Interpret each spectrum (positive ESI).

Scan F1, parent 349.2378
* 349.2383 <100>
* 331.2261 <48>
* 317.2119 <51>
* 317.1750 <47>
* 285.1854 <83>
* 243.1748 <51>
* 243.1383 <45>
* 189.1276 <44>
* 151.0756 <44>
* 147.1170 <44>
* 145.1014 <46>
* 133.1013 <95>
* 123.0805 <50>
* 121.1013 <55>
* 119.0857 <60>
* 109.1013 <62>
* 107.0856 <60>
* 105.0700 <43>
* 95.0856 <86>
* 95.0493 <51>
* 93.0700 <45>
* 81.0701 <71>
The ion is C21H33O4+. (p = 1.00). Elutes at 10.0 min.
Fragment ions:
  m/z 81.0701 C6H9+
  m/z 93.0700 C7H9+
  m/z 95.0493 C6H7O+
  m/z 95.0856 C7H11+
  m/z 105.0700 C8H9+
  m/z 107.0856 C8H11+
  m/z 109.1013 C8H13+
  m/z 119.0857 C9H11+
  m/z 121.1013 C9H13+
  m/z 123.0805 C8H11O+
  m/z 133.1013 C10H13+
  m/z 145.1014 C11H13+
  m/z 147.1170 C11H15+
  m/z 151.0756 C9H11O2+ (loss of C12H22O2)
  m/z 189.1276 C13H17O+ (loss of C8H16O3)
  m/z 243.1748 C17H23O+ (loss of C4H10O3)
  m/z 285.1854 C19H25O2+ (loss of C2H8O2)
  m/z 317.2119 C20H29O3+ (loss of CH4O)
  m/z 349.2383 C21H33O4+ precursor

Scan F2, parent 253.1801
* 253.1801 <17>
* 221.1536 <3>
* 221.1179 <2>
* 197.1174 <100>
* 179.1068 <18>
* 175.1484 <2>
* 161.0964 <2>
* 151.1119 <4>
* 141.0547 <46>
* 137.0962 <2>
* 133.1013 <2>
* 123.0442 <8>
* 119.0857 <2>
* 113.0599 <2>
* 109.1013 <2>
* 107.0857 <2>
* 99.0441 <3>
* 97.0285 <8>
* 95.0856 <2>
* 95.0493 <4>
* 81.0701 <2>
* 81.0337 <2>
C15H25O3+; most likely C15H24O3 as [M+H]+. No structure assigned. (p = 0.92). Elutes at 10.0 min.
Candidates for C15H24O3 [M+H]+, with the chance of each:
  5,7-ditert-butyl-8-oxabicyclo[3.2.1]octane-3,6-dione, CC(C)(C)C1C(=O)C2(C(C)(C)C)CC(=O)CC1O2: 0.09
  CC(C)(C)CC(=O)C=CC=CC(=O)OC(C)(C)C (in silico): 0.04
  other: 0.87
Fragment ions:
  m/z 97.0285 C5H5O2+ (loss of C10H20O)
  m/z 123.0442 C7H7O2+ (loss of C8H18O)
  m/z 141.0547 C7H9O3+ (loss of C8H16)
  m/z 179.1068 C11H15O2+ (loss of C4H10O)
  m/z 197.1174 C11H17O3+ (loss of C4H8)
  m/z 253.1801 C15H25O3+ precursor

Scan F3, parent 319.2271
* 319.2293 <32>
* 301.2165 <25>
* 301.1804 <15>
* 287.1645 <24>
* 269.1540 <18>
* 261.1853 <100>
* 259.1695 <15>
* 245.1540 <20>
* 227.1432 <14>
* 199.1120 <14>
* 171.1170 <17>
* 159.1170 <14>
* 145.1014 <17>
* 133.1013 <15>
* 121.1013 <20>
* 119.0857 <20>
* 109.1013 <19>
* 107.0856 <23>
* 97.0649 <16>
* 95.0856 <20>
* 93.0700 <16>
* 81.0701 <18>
The ion is C20H31O3+. (p = 1.00). Elutes at 10.0 min.
Fragment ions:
  m/z 81.0701 C6H9+
  m/z 93.0700 C7H9+
  m/z 95.0856 C7H11+
  m/z 97.0649 C6H9O+
  m/z 107.0856 C8H11+
  m/z 109.1013 C8H13+
  m/z 119.0857 C9H11+
  m/z 121.1013 C9H13+ (loss of C11H18O3)
  m/z 133.1013 C10H13+ (loss of C10H18O3)
  m/z 145.1014 C11H13+ (loss of C9H18O3)
  m/z 159.1170 C12H15+ (loss of C8H16O3)
  m/z 171.1170 C13H15+ (loss of C7H16O3)
  m/z 245.1540 C16H21O2+ (loss of C4H10O)
  m/z 259.1695 C17H23O2+ (loss of C3H8O)
  m/z 261.1853 C17H25O2+ (loss of C3H6O)
  m/z 301.2165 C20H29O2+ (loss of H2O)
  m/z 319.2293 C20H31O3+ precursor

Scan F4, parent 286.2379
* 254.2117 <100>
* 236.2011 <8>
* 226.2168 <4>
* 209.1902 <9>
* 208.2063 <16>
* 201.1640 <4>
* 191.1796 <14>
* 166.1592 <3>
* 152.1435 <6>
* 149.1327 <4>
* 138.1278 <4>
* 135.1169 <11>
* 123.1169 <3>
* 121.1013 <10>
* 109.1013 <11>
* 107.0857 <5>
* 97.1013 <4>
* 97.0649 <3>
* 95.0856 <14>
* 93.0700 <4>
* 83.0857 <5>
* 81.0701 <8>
C16H32NO3+; most likely C16H31NO3 as [M+H]+. No structure assigned. (p = 0.99). Elutes at 10.0 min.
Fragment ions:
  m/z 81.0701 C6H9+
  m/z 83.0857 C6H11+
  m/z 95.0856 C7H11+ (loss of C9H21NO3)
  m/z 97.1013 C7H13+ (loss of C9H19NO3)
  m/z 107.0857 C8H11+ (loss of C8H21NO3)
  m/z 109.1013 C8H13+ (loss of C8H19NO3)
  m/z 121.1013 C9H13+ (loss of C7H19NO3)
  m/z 135.1169 C10H15+ (loss of C6H17NO3)
  m/z 138.1278 C9H16N+ (loss of C7H16O3)
  m/z 152.1435 C10H18N+ (loss of C6H14O3)
  m/z 191.1796 C14H23+ (loss of C2H9NO3)
  m/z 208.2063 C14H26N+ (loss of C2H6O3)
  m/z 209.1902 C14H25O+ (loss of C2H7NO2)
  m/z 226.2168 C14H28NO+ (loss of C2H4O2)
  m/z 236.2011 C15H26NO+ (loss of CH6O2)
  m/z 254.2117 C15H28NO2+ (loss of CH4O)

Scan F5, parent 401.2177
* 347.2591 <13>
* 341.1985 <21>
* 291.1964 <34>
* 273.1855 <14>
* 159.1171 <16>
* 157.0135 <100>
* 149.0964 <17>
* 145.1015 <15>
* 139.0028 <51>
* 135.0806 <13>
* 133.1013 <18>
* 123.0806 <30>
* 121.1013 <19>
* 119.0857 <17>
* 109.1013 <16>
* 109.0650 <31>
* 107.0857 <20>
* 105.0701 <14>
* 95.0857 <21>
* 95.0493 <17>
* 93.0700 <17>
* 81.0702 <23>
The ion is C20H33O8+. (p = 0.93). Elutes at 10.0 min.
Fragment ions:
  m/z 81.0702 C6H9+
  m/z 93.0700 C7H9+
  m/z 95.0493 C6H7O+
  m/z 95.0857 C7H11+
  m/z 105.0701 C8H9+
  m/z 107.0857 C8H11+
  m/z 109.0650 C7H9O+
  m/z 109.1013 C8H13+
  m/z 119.0857 C9H11+
  m/z 121.1013 C9H13+
  m/z 123.0806 C8H11O+
  m/z 133.1013 C10H13+
  m/z 135.0806 C9H11O+
  m/z 145.1015 C11H13+
  m/z 149.0964 C10H13O+
  m/z 157.0135 C6H5O5+
  m/z 159.1171 C12H15+
  m/z 273.1855 C18H25O2+ (loss of C2H8O6)
  m/z 291.1964 C18H27O3+ (loss of C2H6O5)

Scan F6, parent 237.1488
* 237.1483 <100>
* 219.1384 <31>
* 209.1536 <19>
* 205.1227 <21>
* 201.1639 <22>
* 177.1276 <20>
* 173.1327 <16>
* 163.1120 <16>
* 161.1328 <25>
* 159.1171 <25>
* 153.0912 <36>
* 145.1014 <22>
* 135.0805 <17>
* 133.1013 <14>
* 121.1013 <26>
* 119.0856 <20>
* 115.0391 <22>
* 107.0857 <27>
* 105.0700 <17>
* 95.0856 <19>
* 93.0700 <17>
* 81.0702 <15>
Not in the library, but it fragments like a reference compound (CC1=C(CCC(C)CC(=O)O)C2(C)CCCC(C)(C)C2C(=O)C1) offset by -84.0939 = -C6H12. That gives C14H20O3 ([M+H]+). The scaffold is a hypothesis. Elutes at 10.0 min.
Fragment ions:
  m/z 81.0702 C6H9+ (loss of C8H12O3)
  m/z 93.0700 C7H9+ (loss of C7H12O3)
  m/z 95.0856 C7H11+ (loss of C7H10O3)
  m/z 105.0700 C8H9+ (loss of C6H12O3)
  m/z 107.0857 C8H11+ (loss of C6H10O3)
  m/z 119.0856 C9H11+ (loss of C5H10O3)
  m/z 121.1013 C9H13+ (loss of C5H8O3)
  m/z 133.1013 C10H13+ (loss of C4H8O3)
  m/z 135.0805 C9H11O+ (loss of C5H10O2)
  m/z 145.1014 C11H13+ (loss of C3H8O3)
  m/z 159.1171 C12H15+ (loss of C2H6O3)
  m/z 161.1328 C12H17+ (loss of C2H4O3)
  m/z 163.1120 C11H15O+ (loss of C3H6O2)
  m/z 173.1327 C13H17+ (loss of CH2O2 + H2O)
  m/z 177.1276 C12H17O+ (loss of C2H4O2)
  m/z 219.1384 C14H19O2+ (loss of H2O)
  m/z 237.1483 C14H21O3+ precursor

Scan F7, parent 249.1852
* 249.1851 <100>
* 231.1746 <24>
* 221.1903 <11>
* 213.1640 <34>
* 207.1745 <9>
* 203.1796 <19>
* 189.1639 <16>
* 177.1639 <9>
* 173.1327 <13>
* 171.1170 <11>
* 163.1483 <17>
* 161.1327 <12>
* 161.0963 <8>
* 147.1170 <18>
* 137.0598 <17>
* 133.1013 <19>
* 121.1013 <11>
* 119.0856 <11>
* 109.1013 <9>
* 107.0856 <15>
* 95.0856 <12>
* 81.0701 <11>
The ion is C16H25O2+. (p = 1.00). Elutes at 10.1 min.
Fragment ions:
  m/z 81.0701 C6H9+ (loss of C10H16O2)
  m/z 95.0856 C7H11+ (loss of C9H14O2)
  m/z 107.0856 C8H11+ (loss of C8H14O2)
  m/z 109.1013 C8H13+ (loss of C8H12O2)
  m/z 119.0856 C9H11+ (loss of C7H14O2)
  m/z 121.1013 C9H13+ (loss of C7H12O2)
  m/z 133.1013 C10H13+ (loss of C6H12O2)
  m/z 137.0598 C8H9O2+ (loss of C8H16)
  m/z 147.1170 C11H15+ (loss of C5H10O2)
  m/z 161.0963 C11H13O+ (loss of C5H12O)
  m/z 161.1327 C12H17+ (loss of C4H8O2)
  m/z 163.1483 C12H19+ (loss of C4H6O2)
  m/z 171.1170 C13H15+ (loss of C3H10O2)
  m/z 173.1327 C13H17+ (loss of C3H8O2)
  m/z 177.1639 C13H21+ (loss of C3H4O2)
  m/z 189.1639 C14H21+ (loss of C2H4O2)
  m/z 203.1796 C15H23+ (loss of CH2O2)
  m/z 207.1745 C14H23O+ (loss of C2H2O)
  m/z 213.1640 C16H21+ (loss of 2 H2O)
  m/z 221.1903 C15H25O+ (loss of CO)
  m/z 231.1746 C16H23O+ (loss of H2O)
  m/z 249.1851 C16H25O2+ precursor

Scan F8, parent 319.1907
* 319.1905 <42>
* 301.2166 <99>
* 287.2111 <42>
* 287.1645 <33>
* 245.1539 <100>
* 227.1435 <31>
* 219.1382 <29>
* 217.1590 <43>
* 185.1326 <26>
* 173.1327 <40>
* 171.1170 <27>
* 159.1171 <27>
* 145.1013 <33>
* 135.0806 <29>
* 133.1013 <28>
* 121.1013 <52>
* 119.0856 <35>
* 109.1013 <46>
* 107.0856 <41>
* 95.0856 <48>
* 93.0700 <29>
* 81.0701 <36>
The ion is C19H27O4+. (p = 0.99). Elutes at 10.1 min.
Fragment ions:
  m/z 81.0701 C6H9+
  m/z 93.0700 C7H9+
  m/z 95.0856 C7H11+
  m/z 107.0856 C8H11+
  m/z 109.1013 C8H13+
  m/z 119.0856 C9H11+
  m/z 121.1013 C9H13+ (loss of C10H14O4)
  m/z 133.1013 C10H13+ (loss of C9H14O4)
  m/z 135.0806 C9H11O+ (loss of C10H16O3)
  m/z 145.1013 C11H13+ (loss of C8H14O4)
  m/z 159.1171 C12H15+ (loss of C7H12O4)
  m/z 171.1170 C13H15+ (loss of C6H12O4)
  m/z 173.1327 C13H17+ (loss of C6H10O4)
  m/z 185.1326 C14H17+ (loss of C5H10O4)
  m/z 217.1590 C15H21O+ (loss of C4H6O3)
  m/z 219.1382 C14H19O2+ (loss of C5H8O2)
  m/z 227.1435 C16H19O+ (loss of C3H8O3)
  m/z 245.1539 C16H21O2+ (loss of C3H6O2)
  m/z 287.1645 C18H23O3+ (loss of CH4O)
  m/z 319.1905 C19H27O4+ precursor

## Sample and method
Source given for the study: environmental samples
Instrument: Q Exactive
Study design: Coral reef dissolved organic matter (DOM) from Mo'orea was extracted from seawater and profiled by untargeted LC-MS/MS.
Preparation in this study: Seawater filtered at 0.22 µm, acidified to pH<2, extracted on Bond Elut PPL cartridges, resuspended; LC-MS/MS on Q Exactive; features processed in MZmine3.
Method: Q Exactive LC-MS/MS, PPL extract
Material: seawater DOM (PPL extract)
Setting: coral reef, Mo'orea
Dataset: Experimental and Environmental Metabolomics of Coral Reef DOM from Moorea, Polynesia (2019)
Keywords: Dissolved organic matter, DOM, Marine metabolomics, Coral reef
